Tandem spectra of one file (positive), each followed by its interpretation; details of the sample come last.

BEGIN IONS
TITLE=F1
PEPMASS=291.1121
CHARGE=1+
291.1116 100 C18H15N2O2+ (precursor)
105.0332 68 C7H5O+
263.1167 19 C17H15N2O+ (CO lost)
95.0487 8 C6H7O+
203.0809 8 C11H11N2O2+ (C7H4 lost)
185.0704 6 C11H9N2O+
106.0370 3
77.0384 3 C6H5+
91.0540 3 C7H7+
264.1199 3
END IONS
C18H15N2O2+; most likely C18H14N2O2 as [M+H]+. No structure assigned. (p = 0.99). Retention 8.3 min.

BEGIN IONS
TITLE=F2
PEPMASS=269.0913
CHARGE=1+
227.0804 100 C13H11N2O2+ (C2H2O lost)
255.0752 62 C14H11N2O3+ (CH2 lost)
181.0756 52 C12H9N2+ (C3H4O3 lost)
154.0653 50 C11H8N+
228.0850 14
155.0619 12
209.0717 12 C13H9N2O+ (C2H4O2 lost)
256.0781 8
237.0660 8 C14H9N2O2+ (CH4O lost)
146.0597 6 C9H8NO+
128.0508 5
130.1579 4
142.1614 4
182.0776 4
END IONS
C15H13N2O3+; most likely C15H12N2O3 as [M+H]+. No structure assigned. Class: Harmala alkaloids. (p = 0.98). Retention 8.3 min.
Structure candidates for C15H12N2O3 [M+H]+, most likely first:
  COC(=O)c1cc2c([nH]c3ccccc32)c(C(C)=O)n1 0.14
  COC(=O)c1cc2c([nH]c3ccccc32)c(C=CO)n1 (in silico) 0.09
  COC(=O)c1nc(C=O)c2[nH]c3ccccc3c2c1C 0.06
  something else 0.71

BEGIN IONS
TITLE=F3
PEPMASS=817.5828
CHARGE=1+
355.2624 100 C24H35O2+
373.2730 48 C24H37O3+
356.2658 27
374.2764 12
817.5817 8 C48H81O10+ (precursor)
337.2517 5 C24H33O+
357.2690 3
245.1528 3
391.2835 3
END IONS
Ion formula C48H81O10+; adduct and structure open. Class: Steroids and steroid derivatives. (p = 1.00). Retention 8.3 min.
Structure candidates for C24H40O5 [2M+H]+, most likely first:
  cholic acid, CC(CCC(=O)O)C1CCC2C3C(O)CC4CC(O)CCC4(C)C3CC(O)C12C 0.30
  something else 0.70

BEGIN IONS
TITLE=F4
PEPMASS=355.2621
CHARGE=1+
355.2618 100 C24H35O2+ (precursor)
119.0853 13 C9H11+
105.0694 12 C8H9+
145.1005 9 C11H13+
107.0853 8 C8H11+
91.0540 7 C7H7+
147.1161 7 C11H15+
95.0854 6 C7H11+
133.1005 6 C10H13+
245.1533 6 C16H21O2+
239.1787 6 C18H23+
159.1163 5 C12H15+
93.0697 5 C7H9+
131.0849 5 C10H11+
END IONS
Ion formula C24H35O2+; adduct and structure open. Class: Steroids and steroid derivatives. (p = 1.00). Retention 8.3 min.

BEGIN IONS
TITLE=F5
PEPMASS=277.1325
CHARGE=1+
277.1327 100 C18H17N2O+ (precursor)
91.0538 25 C7H7+
81.0445 19 C4H5N2+
159.0909 15 C10H11N2+
181.0750 15 C12H9N2+ (C6H8O lost)
260.1292 12 C18H16N2+•
259.1220 9 C18H15N2+ (H2O lost)
199.0856 6 C12H11N2O+ (C6H6 lost)
154.0647 4 C11H8N+
182.0797 2
261.1331 2
92.0573 1
160.0945 1
82.0483 1
END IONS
Ion formula C18H17N2O+; adduct and structure open. (p = 0.99). Retention 8.4 min.

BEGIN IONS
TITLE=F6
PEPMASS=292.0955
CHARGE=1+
292.0956 100 C18H14NO3+ (precursor)
274.0853 92 C18H12NO2+ (H2O lost)
217.0878 44 C16H11N+•
191.0851 40 C15H11+
275.0703 21 C18H11O3+ (NH3 lost)
264.1013 18 C17H14NO2+ (CO lost)
246.0913 15 C17H12NO+ (CH2O2 lost)
91.0540 12 C7H7+
218.0932 10
105.0332 8 C7H5O+
189.0695 8 C15H9+
165.0692 7 C13H9+
257.0816 7
190.0778 5
END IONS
C18H14NO3+; most likely C18H13NO3 as [M+H]+. No structure assigned. (p = 0.97). Retention 8.4 min.

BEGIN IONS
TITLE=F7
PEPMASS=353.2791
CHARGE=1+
335.2684 100 C20H35N2O2+ (H2O lost)
123.1165 66 C9H15+
84.0803 55 C5H10N+
109.1012 52 C8H13+
81.0696 45 C6H9+
209.1633 38 C12H21N2O+
102.0913 38 C5H12NO+
196.1319 35 C11H18NO2+
295.2235 29
153.1014 17 C8H13N2O+
97.0383 17 C4H5N2O+
60.0442 15 C2H6NO+
336.2736 11
91.0531 10 C7H7+
END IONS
Ion formula C20H37N2O3+; adduct and structure open. (p = 0.99). Retention 8.4 min.

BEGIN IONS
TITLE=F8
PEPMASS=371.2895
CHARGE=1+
102.0909 100 C5H12NO+
335.2676 97 C20H35N2O2+ (2 H2O lost)
353.2780 35 C20H37N2O3+ (H2O lost)
196.1322 30 C11H18NO2+
109.1005 28 C8H13+
123.1163 18 C9H15+
336.2712 14
214.1423 12 C11H20NO3+
81.0698 11 C6H9+
153.1014 10 C8H13N2O+
84.0807 9 C5H10N+
209.1636 9 C12H21N2O+
158.1535 7 C9H20NO+
140.1429 7 C9H18N+
END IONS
C20H39N2O4+; most likely C20H38N2O4 as [M+H]+. No structure assigned. Class: Carboxylic acids and derivatives. (p = 0.89). Retention 8.5 min.

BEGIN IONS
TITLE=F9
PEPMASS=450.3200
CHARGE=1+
414.2995 100 C26H40NO3+ (2 H2O lost)
415.3030 31
339.2674 12 C24H35O+
107.0851 6 C8H11+
432.3102 5 C26H42NO4+ (H2O lost)
159.1165 5 C12H15+
147.1163 5 C11H15+
133.1011 5 C10H13+
119.0854 4 C9H11+
121.1010 4 C9H13+
109.1009 4 C8H13+
105.0692 4 C8H9+
135.1166 4 C10H15+
95.0854 4
END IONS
[M+H]+ of C26H43NO5: Glycoursodeoxycholic acid, CC(CCC(=O)NCC(=O)O)C1CCC2C3C(O)CC4CC(O)CCC4(C)C3CCC12C, or an isomer much like it. Class: Steroids and steroid derivatives. (p = 0.96). Retention 8.5 min.

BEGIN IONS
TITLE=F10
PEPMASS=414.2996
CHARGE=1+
414.2994 100 C26H40NO3+ (precursor)
339.2674 22 C24H35O+ (C2H5NO2 lost)
107.0856 11 C8H11+
119.0854 10 C9H11+
95.0856 8 C7H11+
133.1007 8 C10H13+
109.1013 8 C8H13+
121.1010 7 C9H13+
321.2577 7 C24H33+ (C2H7NO3 lost)
93.0702 7 C7H9+
147.1168 7 C11H15+
105.0698 7 C8H9+
159.1167 6 C12H15+
161.1326 6 C12H17+
END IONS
Ion formula C26H40NO3+; adduct and structure open. Class: Steroids and steroid derivatives. May be an in-source fragment. (p = 1.00) Co-elutes with F9, which gives this ion as a fragment: possibly formed in the source. Retention 8.5 min.

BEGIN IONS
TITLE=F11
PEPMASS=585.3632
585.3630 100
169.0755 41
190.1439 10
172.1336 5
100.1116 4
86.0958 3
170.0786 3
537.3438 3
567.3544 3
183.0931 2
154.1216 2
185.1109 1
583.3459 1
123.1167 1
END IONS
No confident match or formula. Retention 8.5 min.

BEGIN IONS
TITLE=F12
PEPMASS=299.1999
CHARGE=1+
299.1998 100 C20H27O2+ (precursor)
145.1007 59 C11H13+
105.0697 12 C8H9+
130.0766 10 C10H10+•
91.0551 9 C7H7+
131.0857 7 C10H11+
183.1177 7 C14H15+
141.0681 6
119.0844 6 C9H11+
197.1316 6 C15H17+
128.0621 6
155.0855 6 C12H11+
169.1006 5 C13H13+
146.1047 4
END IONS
Ion formula C20H27O2+; adduct and structure open. (p = 1.00). Retention 8.6 min.
Structure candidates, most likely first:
  CC(C)(O)c1ccc2c(c1)CCC1C(C)(C(=O)O)CCCC21C as [M+H-H2O]+ 0.30
  C=C(C)c1ccc2c(c1)CCC1C(C)(C(=O)O)CCCC21C as [M+H]+ 0.14
  CC(C)c1ccc2c(c1)C(O)CC1C(C)(C(=O)O)CCCC21C as [M+H-H2O]+ 0.05
  C=CCc1ccc2c(c1)CCC1C(C)(C(=O)O)CCCC21C as [M+H]+ 0.05
  something else 0.46

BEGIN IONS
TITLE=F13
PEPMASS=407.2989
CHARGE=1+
157.1217 100 C9H17O2+
99.0806 53 C6H11O+
115.0748 30 C6H11O2+
57.0339 23 C3H5O+
195.1217 15 C8H19O5+
117.0904 13 C6H13O2+
81.0693 11 C6H9+
59.0491 11 C3H7O+
98.9844 11
158.1249 7
128.1077 6
133.0863 6 C6H13O3+
260.1307 5
91.0550 5 C7H7+
END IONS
C21H43O7+; most likely C21H42O7 as [M+H]+. No structure assigned. Class: Organooxygen compounds. (p = 0.93). Retention 8.6 min.
Structure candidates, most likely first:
  C=CCOCC(C)OCC(C)OCC(C)OCC(C)OCC(C)OCC(C)O as [M+H]+ 0.27
  PPG (7), CC(O)COC(C)COC(C)COC(C)COC(C)COC(C)COC(C)CO as [M+H-H2O]+ 0.04
  something else 0.69

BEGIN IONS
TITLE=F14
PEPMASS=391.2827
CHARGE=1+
355.2627 100 C24H35O2+ (2 H2O lost)
337.2520 37 C24H33O+ (3 H2O lost)
373.2729 20 C24H37O3+ (H2O lost)
356.2663 19
91.0545 18 C7H7+
295.0779 14
107.0850 11 C8H11+
95.0857 11 C7H11+
105.0698 11 C8H9+
145.1012 9 C11H13+
121.1010 9 C9H13+
93.0698 8 C7H9+
159.1165 8 C12H15+
133.1009 8 C10H13+
END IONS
Ion formula C24H39O4+; adduct and structure open. Class: Steroids and steroid derivatives. (p = 1.00). Retention 8.6 min.

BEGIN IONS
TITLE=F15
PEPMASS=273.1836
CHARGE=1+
131.0851 100 C10H11+
91.0537 17 C7H7+
116.0614 11 C9H8+•
145.1009 8 C11H13+
132.0879 7
105.0694 7 C8H9+
130.0751 4
115.0544 4
129.0691 3
END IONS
C18H25O2+; most likely C18H24O2 as [M+H]+. No structure assigned. (p = 0.92). Retention 8.7 min.

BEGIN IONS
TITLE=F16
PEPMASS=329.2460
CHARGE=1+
81.0699 100 C6H9+
329.2463 99 C22H33O2+ (precursor)
105.0693 52 C8H9+
119.0856 50 C9H11+
159.1166 49 C12H15+
147.1163 45 C11H15+
127.0756 44 C7H11O2+
85.0649 43 C5H9O+
93.0695 41 C7H9+
121.1008 40 C9H13+
107.0851 39 C8H11+
95.0850 37 C7H11+
133.1009 35 C10H13+
135.1168 32 C10H15+
END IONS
Ion formula C22H33O2+; adduct and structure open. Class: Steroids and steroid derivatives. (p = 1.00). Retention 8.7 min.

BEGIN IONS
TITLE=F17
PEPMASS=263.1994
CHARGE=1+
149.1320 100 C11H17+
121.1004 91 C9H13+
93.0696 67 C7H9+
91.0535 49 C7H7+
81.0700 42 C6H9+
107.0851 37 C8H11+
263.1996 32 C17H27O2+ (precursor)
95.0851 23 C7H11+
105.0699 22 C8H9+
135.1162 21 C10H15+
79.0540 17 C6H7+
147.1164 16 C11H15+
109.0999 16 C8H13+
163.1470 12 C12H19+
END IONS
Ion formula C17H27O2+; adduct and structure open. (p = 1.00). Retention 8.7 min.

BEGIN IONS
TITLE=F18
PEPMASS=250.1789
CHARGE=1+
150.0917 100 C9H12NO+
168.1016 55 C9H14NO2+ (C6H10 lost)
250.1779 37 C15H24NO2+ (precursor)
232.1681 22 C15H22NO+ (H2O lost)
122.0967 22 C8H12N+
107.0716 18 C7H9N+•
105.0358 12
110.0624 10
83.0848 9 C6H11+
91.0528 8 C7H7+
112.0385 8 C5H6NO2+
79.0541 7 C6H7+
126.0901 7 C7H12NO+
106.0645 7 C7H8N+
END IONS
C15H24NO2+; most likely C15H23NO2 as [M+H]+. No structure assigned. (p = 0.94). Retention 8.7 min.
Structure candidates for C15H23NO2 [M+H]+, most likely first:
  CC1(C)CC(=O)C(C=NC2CCCCC2)=C(O)C1 0.26
  CN(C)C=C1C(=O)CC(C2CCCCC2)CC1=O 0.04
  something else 0.70

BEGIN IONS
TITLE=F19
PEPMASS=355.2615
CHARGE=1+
309.2558 100 C23H33+ (CH2O2 lost)
355.2613 99 C24H35O2+ (precursor)
145.1009 67 C11H13+
91.0543 22 C7H7+
313.1819 22
310.0966 20
105.0703 16 C8H9+
107.0859 16 C8H11+
157.1001 15 C12H13+
95.0857 15 C7H11+
93.0696 14 C7H9+
328.1074 14
119.0851 13 C9H11+
310.2592 13
END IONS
Ion formula C24H35O2+; adduct and structure open. May be an in-source fragment. (p = 0.99). Retention 8.7 min.

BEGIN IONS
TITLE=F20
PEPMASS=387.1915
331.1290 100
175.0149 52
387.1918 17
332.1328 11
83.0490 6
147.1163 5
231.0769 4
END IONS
No confident match or formula. Retention 8.8 min.

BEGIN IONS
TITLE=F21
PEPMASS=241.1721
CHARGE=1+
241.1728 100 C13H25N2S+ (precursor)
100.1118 42 C6H14N+
159.0947 20 C7H15N2S+ (C6H10 lost)
83.0855 11 C6H11+
142.0681 3
101.1150 3
55.0543 2 C4H7+
77.0169 2
END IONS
[M+H]+ of N,N'-Dicyclohexylthiourea (C13H24N2S); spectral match. S=C(NC1CCCCC1)NC1CCCCC1. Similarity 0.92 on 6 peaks. Retention 8.8 min.

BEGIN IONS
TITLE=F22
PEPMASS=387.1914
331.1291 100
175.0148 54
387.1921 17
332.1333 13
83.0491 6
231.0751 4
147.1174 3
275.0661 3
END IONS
No confident match or formula. Retention 8.8 min.

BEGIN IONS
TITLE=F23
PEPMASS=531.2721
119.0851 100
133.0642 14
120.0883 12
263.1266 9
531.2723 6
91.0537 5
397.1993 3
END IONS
Not annotated. Retention 8.8 min.

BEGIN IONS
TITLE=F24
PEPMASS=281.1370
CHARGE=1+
135.0804 100 C9H11O+
107.0853 45 C8H11+
91.0531 29 C7H7+
85.0285 11 C4H5O2+
69.0330 9 C4H5O+
109.1014 9 C8H13+
105.0709 8
111.0421 8
95.0866 7
119.0852 6 C9H11+
81.0688 6 C6H9+
93.0694 5 C7H9+
136.0834 5
133.1010 5 C10H13+
END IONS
Ion formula C15H21O5+; adduct and structure open. (p = 0.99). Retention 8.8 min.
Structure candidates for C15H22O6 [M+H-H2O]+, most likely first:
  Cc1ccc(C2OC(CO)C(O)C(C(O)CO)O2)cc1C 0.09
  Cc1ccc(C2OCC(O)C(C(O)C(O)CO)O2)c(C)c1 0.05
  something else 0.86

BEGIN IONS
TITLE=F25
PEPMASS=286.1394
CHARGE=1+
88.0212 100 C3H6NS+
159.0038 51 C5H7N2S2+
204.0615 47 C7H14N3S2+ (C6H10 lost)
241.0815 44 C11H17N2S2+ (C2H7N lost)
286.1389 39 C13H24N3S2+ (precursor)
196.0239 35
115.0318 21 C4H7N2S+
167.9926 11
115.9617 11 C3H2NS2+
83.0598 7 C4H7N2+
90.0372 4
242.0842 3
END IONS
C13H24N3S2+; most likely C13H23N3S2 as [M+H]+. No structure assigned. (p = 0.90). Retention 8.9 min.
Structure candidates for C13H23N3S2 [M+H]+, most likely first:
  CN(C)C(=S)C(=NC1CCCCC1)C(=S)N(C)C (in silico) 0.19
  something else 0.81

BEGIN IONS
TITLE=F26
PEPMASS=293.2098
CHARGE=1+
275.1998 100 C18H27O2+ (H2O lost)
293.2104 26 C18H29O3+ (precursor)
276.2036 14
91.0543 14 C7H7+
105.0700 11 C8H9+
81.0698 11 C6H9+
79.0539 10 C6H7+
93.0699 10 C7H9+
95.0856 8 C7H11+
149.0956 6 C10H13O+
131.0847 5 C10H11+
107.0863 5 C8H11+
117.0702 5 C9H9+
257.1897 5 C18H25O+ (2 H2O lost)
END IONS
C18H29O3+; most likely C18H28O3 as [M+H]+. No structure assigned. (p = 0.82). Retention 8.9 min.
Structure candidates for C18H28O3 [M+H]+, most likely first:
  10-OPDA, CCC=CCC1C=CC(=O)C1CCCCCCCC(=O)O 0.11
  8-[3-oxo-2-[(E)-pent-2-enyl]cyclopenten-1-yl]octanoic acid, CCC=CCC1=C(CCCCCCCC(=O)O)CCC1=O 0.11
  something else 0.78

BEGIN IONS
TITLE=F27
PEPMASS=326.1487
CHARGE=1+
280.1432 100 C17H18N3O+ (CH2O2 lost)
167.0597 95 C11H7N2+
185.0700 49 C11H9N2O+
326.1484 40 C18H20N3O3+ (precursor)
140.0486 22 C10H6N+
281.1465 13
213.0647 10 C12H9N2O2+
168.0628 8
186.0723 5
END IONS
C18H20N3O3+; most likely C18H19N3O3 as [M+H]+. No structure assigned. (p = 1.00). Retention 8.9 min.
Structure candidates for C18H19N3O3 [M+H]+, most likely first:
  CCC(C)C(NC(=O)c1cc2c(cn1)[nH]c1ccccc12)C(=O)O 0.12
  CCC(C)C(NC(=O)c1nccc2c1[nH]c1ccccc12)C(=O)O (in silico) 0.09
  CC(C)CC(NC(=O)c1cc2c(cn1)[nH]c1ccccc12)C(=O)O 0.05
  something else 0.74

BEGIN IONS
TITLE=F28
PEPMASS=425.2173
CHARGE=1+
280.1437 100 C17H18N3O+
185.0699 91 C11H9N2O+
167.0603 24 C11H7N2+
308.1390 24 C18H18N3O2+
213.0652 18 C12H9N2O2+
266.1297 10
100.1124 7 C6H14N+
281.1447 7
212.0840 5
186.0771 5
END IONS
C23H29N4O4+; most likely C23H28N4O4 as [M+H]+. No structure assigned. Class: Carboxylic acids and derivatives. (p = 0.95). Retention 8.9 min.
Structure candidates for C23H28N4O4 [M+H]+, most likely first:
  CC(C)CC(NC(=O)c1cc2c(cn1)[nH]c1ccccc12)C(=O)NC(C(=O)O)C(C)C 0.21
  CCC(C)C(NC(=O)c1cc2c(cn1)[nH]c1ccccc12)C(=O)NC(C(=O)O)C(C)C 0.19
  something else 0.60

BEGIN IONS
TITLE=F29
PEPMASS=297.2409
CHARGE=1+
279.2304 100 C18H31O2+ (H2O lost)
113.0953 67 C7H13O+
261.2204 53 C18H29O+ (2 H2O lost)
95.0854 51 C7H11+
135.1165 49 C10H15+
109.1008 48 C8H13+
81.0697 43 C6H9+
125.0954 37 C8H13O+
107.0850 35 C8H11+
133.1006 34 C10H13+
149.1318 32 C11H17+
91.0540 26 C7H7+
79.0544 26 C6H7+
97.1012 25 C7H13+
END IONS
Ion formula C18H33O3+; adduct and structure open. (p = 1.00). Retention 9.0 min.

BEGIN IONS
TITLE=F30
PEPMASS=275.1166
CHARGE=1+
275.1166 100 C18H15N2O+ (precursor)
115.0538 38 C9H7+
187.0858 29 C11H11N2O+ (C7H4 lost)
169.0752 27 C11H9N2+
102.0461 13 C8H6+•
142.0647 11 C10H8N+
105.0332 7 C7H5O+
91.0540 5 C7H7+
215.0808 5
116.0542 4
93.0700 3 C7H9+
79.0541 3 C6H7+
188.0911 3
143.0665 2
END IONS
C18H15N2O+; most likely C18H14N2O as [M+H]+. No structure assigned. Class: Organooxygen compounds. (p = 0.96). Retention 9.1 min.

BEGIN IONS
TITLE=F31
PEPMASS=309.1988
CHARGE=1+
130.1585 100 C8H20N+
121.0644 24 C8H9O+
172.1143 18 C9H18NS+
116.0520 13 C5H10NS+
131.1622 7
103.0547 6 C8H7+
91.0547 5 C7H7+
309.1968 5 C17H29N2OS+ (precursor)
93.0706 4 C7H9+
95.0848 4
END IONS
C17H29N2OS+; most likely C17H28N2OS as [M+H]+. No structure assigned. (p = 0.93). Retention 9.1 min.

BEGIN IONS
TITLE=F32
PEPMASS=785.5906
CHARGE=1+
357.2776 100 C24H37O2+
358.2809 19
375.2877 12 C24H39O3+
339.2664 4 C24H35O+
END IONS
Ion formula C48H81O8+; adduct and structure open. Class: Steroids and steroid derivatives. (p = 1.00). Retention 9.2 min.
Structure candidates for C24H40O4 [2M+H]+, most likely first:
  ChenoDeoxyCholic acid, CC(CCC(=O)O)C1CCC2C3C(O)CC4CC(O)CCC4(C)C3CCC12C 0.30
  Hyodeoxycholic acid, CC(CCC(=O)O)C1CCC2C3CC(O)C4CC(O)CCC4(C)C3CCC12C 0.06
  something else 0.64

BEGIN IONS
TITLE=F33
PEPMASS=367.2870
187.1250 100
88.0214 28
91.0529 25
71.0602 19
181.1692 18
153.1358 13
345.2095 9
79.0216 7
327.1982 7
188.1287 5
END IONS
No confident match or formula. Retention 9.2 min.

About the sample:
Organism or sample type: Streptomyces sp. BRA-346
Instrument: ESI-qQTOF Impact II
Medium: A1 medium
Dose: 100 uM
Treatment: procaine
Study: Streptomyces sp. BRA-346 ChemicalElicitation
Tags: Marine Bacteria, Chemical Elicitation, Epoxyketone peptides, Proteasome inhibitors, Metabolomics, NP3_MS_Workflow
MassIVE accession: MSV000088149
